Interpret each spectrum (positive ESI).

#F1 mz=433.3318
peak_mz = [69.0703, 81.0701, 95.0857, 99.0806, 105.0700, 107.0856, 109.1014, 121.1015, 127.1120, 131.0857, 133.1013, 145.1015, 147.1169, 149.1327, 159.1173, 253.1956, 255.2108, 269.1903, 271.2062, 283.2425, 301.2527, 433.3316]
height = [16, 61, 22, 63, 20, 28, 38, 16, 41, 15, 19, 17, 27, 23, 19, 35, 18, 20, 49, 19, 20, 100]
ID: Precursor ion composition C27H45O4+; no structure assigned. It comes off at 3.1 min.
Annotated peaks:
- 69.0703 C5H9+
- 81.0701 C6H9+
- 95.0857 C7H11+
- 99.0806 C6H11O+
- 105.0700 C8H9+
- 107.0856 C8H11+
- 109.1014 C8H13+
- 121.1015 C9H13+
- 127.1120 C8H15O+
- 131.0857 C10H11+
- 133.1013 C10H13+
- 145.1015 C11H13+
- 147.1169 C11H15+
- 149.1327 C11H17+
- 159.1173 C12H15+
- 255.2108 C19H27+
- 271.2062 C19H27O+
- 283.2425 C21H31+
- 301.2527 C21H33O+
- 433.3316 C27H45O4+ (precursor)

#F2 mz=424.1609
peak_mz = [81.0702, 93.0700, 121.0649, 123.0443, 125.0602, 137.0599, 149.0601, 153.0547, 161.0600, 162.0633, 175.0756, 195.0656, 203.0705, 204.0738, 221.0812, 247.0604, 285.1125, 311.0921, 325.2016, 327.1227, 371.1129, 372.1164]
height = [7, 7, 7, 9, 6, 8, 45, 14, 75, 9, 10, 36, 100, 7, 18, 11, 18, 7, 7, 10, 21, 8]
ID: Likely formula C20H22O9 ([M+NH4]+, ion C20H26NO9+). (p = 0.94). It comes off at 2.8 min.
Annotated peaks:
- 81.0702 C6H9+
- 93.0700 C7H9+
- 121.0649 C8H9O+
- 123.0443 C7H7O2+
- 125.0602 C7H9O2+
- 137.0599 C8H9O2+
- 149.0601 C9H9O2+
- 153.0547 C8H9O3+
- 161.0600 C10H9O2+
- 175.0756 C11H11O2+
- 195.0656 C10H11O4+
- 203.0705 C12H11O3+
- 221.0812 C12H13O4+
- 247.0604 C13H11O5+
- 285.1125 C17H17O4+
- 311.0921 C18H15O5+
- 327.1227 C19H19O5+ (CH7NO4 lost)
- 371.1129 C20H19O7+ (2 H2O + NH3 lost)
Chance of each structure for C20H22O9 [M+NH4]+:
- COc1cc(C(O)C(Oc2ccc(CCC(=O)O)cc2OC)C(=O)O)ccc1O (in silico) (15%)
- COC(=O)C(c1ccc(O)c(OC)c1)C(CO)Oc1ccc(C(=O)O)cc1OC (3%)
- something else (82%)

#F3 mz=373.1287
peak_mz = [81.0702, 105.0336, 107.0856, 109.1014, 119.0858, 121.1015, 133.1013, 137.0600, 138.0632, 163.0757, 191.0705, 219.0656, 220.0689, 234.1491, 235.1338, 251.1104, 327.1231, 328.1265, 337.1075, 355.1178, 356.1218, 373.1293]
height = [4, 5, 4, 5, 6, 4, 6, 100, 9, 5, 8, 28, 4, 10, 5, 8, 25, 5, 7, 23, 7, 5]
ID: The ion is C20H21O7+. (p = 0.96). It comes off at 3.1 min.
Annotated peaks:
- 81.0702 C6H9+
- 105.0336 C7H5O+
- 107.0856 C8H11+
- 109.1014 C8H13+
- 119.0858 C9H11+
- 121.1015 C9H13+
- 133.1013 C10H13+
- 137.0600 C8H9O2+
- 163.0757 C10H11O2+
- 191.0705 C11H11O3+
- 219.0656 C12H11O4+
- 327.1231 C19H19O5+ (CH2O2 lost)
- 337.1075 C20H17O5+ (2 H2O lost)
- 355.1178 C20H19O6+ (H2O lost)
- 373.1293 C20H21O7+ (precursor)

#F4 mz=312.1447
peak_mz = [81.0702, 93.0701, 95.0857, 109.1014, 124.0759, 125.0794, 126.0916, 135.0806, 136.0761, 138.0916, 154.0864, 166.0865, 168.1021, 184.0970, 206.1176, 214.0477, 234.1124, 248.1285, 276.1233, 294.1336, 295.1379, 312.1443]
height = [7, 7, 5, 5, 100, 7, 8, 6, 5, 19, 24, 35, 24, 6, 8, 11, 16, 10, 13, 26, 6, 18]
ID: The ion is C15H22NO6+. (p = 1.00). It comes off at 2.9 min.
Annotated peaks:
- 81.0702 C6H9+
- 93.0701 C7H9+
- 95.0857 C7H11+
- 109.1014 C8H13+
- 124.0759 C7H10NO+
- 126.0916 C7H12NO+
- 135.0806 C9H11O+
- 136.0761 C8H10NO+
- 138.0916 C8H12NO+
- 154.0864 C8H12NO2+
- 166.0865 C9H12NO2+
- 168.1021 C9H14NO2+
- 184.0970 C9H14NO3+
- 206.1176 C12H16NO2+
- 214.0477 C9H10O6+•
- 234.1124 C13H16NO3+ (C2H6O3 lost)
- 248.1285 C14H18NO3+ (CH2O2 + H2O lost)
- 276.1233 C15H18NO4+ (2 H2O lost)
- 294.1336 C15H20NO5+ (H2O lost)
- 312.1443 C15H22NO6+ (precursor)
Chance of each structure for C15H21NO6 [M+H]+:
- Domoic acid, CC(=CC=CC(C)C(=O)O)C1CNC(C(=O)O)C1CC(=O)O (13%)
- something else (87%)

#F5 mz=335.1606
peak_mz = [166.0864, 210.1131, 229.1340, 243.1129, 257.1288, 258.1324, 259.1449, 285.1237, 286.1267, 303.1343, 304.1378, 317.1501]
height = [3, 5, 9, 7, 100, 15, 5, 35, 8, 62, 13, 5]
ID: Likely formula C17H22N2O5 ([M+H]+, ion C17H23N2O5+). (p = 0.99). It comes off at 3.1 min.
Annotated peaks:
- 210.1131 C11H16NO3+
- 229.1340 C14H17N2O+
- 243.1129 C14H15N2O2+ (C3H8O3 lost)
- 257.1288 C15H17N2O2+ (C2H6O3 lost)
- 259.1449 C15H19N2O2+ (C2H4O3 lost)
- 285.1237 C16H17N2O3+ (CH6O2 lost)
- 303.1343 C16H19N2O4+ (CH4O lost)
- 317.1501 C17H21N2O4+ (H2O lost)

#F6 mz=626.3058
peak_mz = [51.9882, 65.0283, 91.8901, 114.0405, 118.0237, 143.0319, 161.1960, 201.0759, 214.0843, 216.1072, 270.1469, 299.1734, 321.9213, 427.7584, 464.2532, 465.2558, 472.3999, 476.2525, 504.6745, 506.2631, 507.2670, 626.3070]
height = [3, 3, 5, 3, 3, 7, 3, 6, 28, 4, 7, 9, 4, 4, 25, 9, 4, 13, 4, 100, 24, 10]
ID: Unassigned. It comes off at 2.4 min.

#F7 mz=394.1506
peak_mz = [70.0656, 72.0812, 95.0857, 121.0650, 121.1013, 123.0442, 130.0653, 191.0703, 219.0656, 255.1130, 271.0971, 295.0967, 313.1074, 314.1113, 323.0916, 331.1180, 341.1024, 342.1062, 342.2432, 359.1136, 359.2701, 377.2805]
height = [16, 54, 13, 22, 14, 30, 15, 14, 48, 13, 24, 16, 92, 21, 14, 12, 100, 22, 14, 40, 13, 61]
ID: The ion is C19H24NO8+. (p = 0.96). It comes off at 2.9 min.
Annotated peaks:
- 95.0857 C7H11+
- 121.0650 C8H9O+
- 121.1013 C9H13+
- 123.0442 C7H7O2+
- 191.0703 C11H11O3+
- 219.0656 C12H11O4+
- 271.0971 C16H15O4+
- 295.0967 C18H15O4+ (CH9NO4 lost)
- 313.1074 C18H17O5+ (CH7NO3 lost)
- 323.0916 C19H15O5+ (H9NO3 lost)
- 331.1180 C18H19O6+ (CH5NO2 lost)
- 341.1024 C19H17O6+ (2 H2O + NH3 lost)
- 359.1136 C19H19O7+ (H2O + NH3 lost)

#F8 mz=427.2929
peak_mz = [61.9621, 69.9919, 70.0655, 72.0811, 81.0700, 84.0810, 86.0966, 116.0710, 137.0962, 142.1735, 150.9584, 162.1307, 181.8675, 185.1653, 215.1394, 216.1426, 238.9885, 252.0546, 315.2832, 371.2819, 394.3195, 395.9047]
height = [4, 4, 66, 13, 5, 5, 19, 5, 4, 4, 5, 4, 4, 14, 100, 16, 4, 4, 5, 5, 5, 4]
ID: Likely formula C21H38N4O5 ([M+H]+, ion C21H39N4O5+). Likely class: Polypeptides. (p = 0.96). It comes off at 2.4 min.
Annotated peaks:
- 70.0655 C4H8N+
- 72.0811 C4H10N+
- 81.0700 C6H9+
- 84.0810 C5H10N+
- 86.0966 C5H12N+
- 116.0710 C5H10NO2+
- 185.1653 C10H21N2O+
- 215.1394 C10H19N2O3+
Chance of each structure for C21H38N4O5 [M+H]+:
- CC(C)CC(NC(=O)C(N)C(C)C)C(=O)N1CCCC1C(=O)NC(C(=O)O)C(C)C (15%)
- CCC(C)C(NC(=O)C(N)C(C)C)C(=O)N1CCCC1C(=O)NC(C(=O)O)C(C)C (in silico) (7%)
- something else (78%)

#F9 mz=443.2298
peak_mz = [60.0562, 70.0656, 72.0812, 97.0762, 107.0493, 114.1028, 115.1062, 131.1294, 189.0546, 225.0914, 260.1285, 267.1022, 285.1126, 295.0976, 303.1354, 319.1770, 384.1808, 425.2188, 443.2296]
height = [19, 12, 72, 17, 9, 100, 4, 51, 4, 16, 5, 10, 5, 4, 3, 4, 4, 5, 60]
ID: Likely formula C23H30N4O5 ([M+H]+, ion C23H31N4O5+). (p = 0.99). It comes off at 2.7 min.
Annotated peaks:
- 70.0656 C4H8N+
- 72.0812 C4H10N+
- 97.0762 C5H9N2+
- 107.0493 C7H7O+
- 114.1028 C5H12N3+
- 131.1294 C5H15N4+
- 225.0914 C15H13O2+
- 260.1285 C15H18NO3+
- 267.1022 C17H15O3+
- 285.1126 C17H17O4+
- 295.0976 C18H15O4+
- 425.2188 C23H29N4O4+ (H2O lost)
- 443.2296 C23H31N4O5+ (precursor)

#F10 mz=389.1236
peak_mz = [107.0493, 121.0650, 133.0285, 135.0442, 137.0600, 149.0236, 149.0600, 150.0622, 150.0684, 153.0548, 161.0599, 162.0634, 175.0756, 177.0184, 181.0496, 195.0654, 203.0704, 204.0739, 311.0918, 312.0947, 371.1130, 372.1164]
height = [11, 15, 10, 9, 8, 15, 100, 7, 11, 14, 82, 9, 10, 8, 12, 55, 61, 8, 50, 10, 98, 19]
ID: The ion is C20H21O8+. (p = 0.97). It comes off at 3.3 min.
Annotated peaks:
- 107.0493 C7H7O+
- 121.0650 C8H9O+
- 133.0285 C8H5O2+
- 135.0442 C8H7O2+
- 137.0600 C8H9O2+
- 149.0236 C8H5O3+
- 149.0600 C9H9O2+
- 150.0684 C9H10O2+•
- 153.0548 C8H9O3+
- 161.0599 C10H9O2+
- 175.0756 C11H11O2+
- 177.0184 C9H5O4+
- 181.0496 C9H9O4+
- 195.0654 C10H11O4+
- 203.0704 C12H11O3+
- 311.0918 C18H15O5+ (C2H6O3 lost)
- 371.1130 C20H19O7+ (H2O lost)

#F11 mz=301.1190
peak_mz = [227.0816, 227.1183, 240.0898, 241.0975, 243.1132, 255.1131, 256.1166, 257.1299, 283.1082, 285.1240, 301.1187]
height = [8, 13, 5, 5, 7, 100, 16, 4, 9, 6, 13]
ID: Likely formula C16H16N2O4 ([M+H]+, ion C16H17N2O4+). (p = 0.90). It comes off at 2.5 min.
Annotated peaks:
- 227.0816 C13H11N2O2+ (C3H6O2 lost)
- 227.1183 C14H15N2O+ (C2H2O3 lost)
- 241.0975 C14H13N2O2+ (C2H4O2 lost)
- 243.1132 C14H15N2O2+ (C2H2O2 lost)
- 255.1131 C15H15N2O2+ (CH2O2 lost)
- 257.1299 C15H17N2O2+ (CO2 lost)
- 283.1082 C16H15N2O3+ (H2O lost)
- 301.1187 C16H17N2O4+ (precursor)

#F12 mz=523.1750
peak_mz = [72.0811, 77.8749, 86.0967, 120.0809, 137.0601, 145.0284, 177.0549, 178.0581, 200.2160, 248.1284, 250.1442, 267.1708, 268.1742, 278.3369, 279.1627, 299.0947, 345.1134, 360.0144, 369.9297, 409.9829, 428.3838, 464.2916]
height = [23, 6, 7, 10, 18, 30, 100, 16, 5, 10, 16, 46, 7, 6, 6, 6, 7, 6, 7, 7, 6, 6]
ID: Likely formula C24H30N2O9S ([M+H]+, ion C24H31N2O9S+). Likely class: Cinnamic acids and derivatives. (p = 0.92). It comes off at 2.8 min.
Annotated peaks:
- 72.0811 C4H10N+
- 86.0967 C5H12N+
- 120.0809 C8H10N+
- 137.0601 C8H9O2+
- 145.0284 C9H5O2+
- 177.0549 C10H9O3+
- 248.1284 C14H18NO3+
- 250.1442 C14H20NO3+
- 267.1708 C14H23N2O3+
- 299.0947 C14H19O5S+
- 345.1134 C22H17O4+
Chance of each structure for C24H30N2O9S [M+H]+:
- COc1cc(CCC(=O)NCCCCNC(=O)C=Cc2ccc(OS(=O)(=O)O)c(OC)c2)ccc1O (in silico) (18%)
- something else (82%)

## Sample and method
Sample origin: Mus musculus
Acquired on: Q Exactive
Method: C18 positive mode DDA Q Exactive
Material: feces
Title: Maternal Infant Mouse Antibiotics
MassIVE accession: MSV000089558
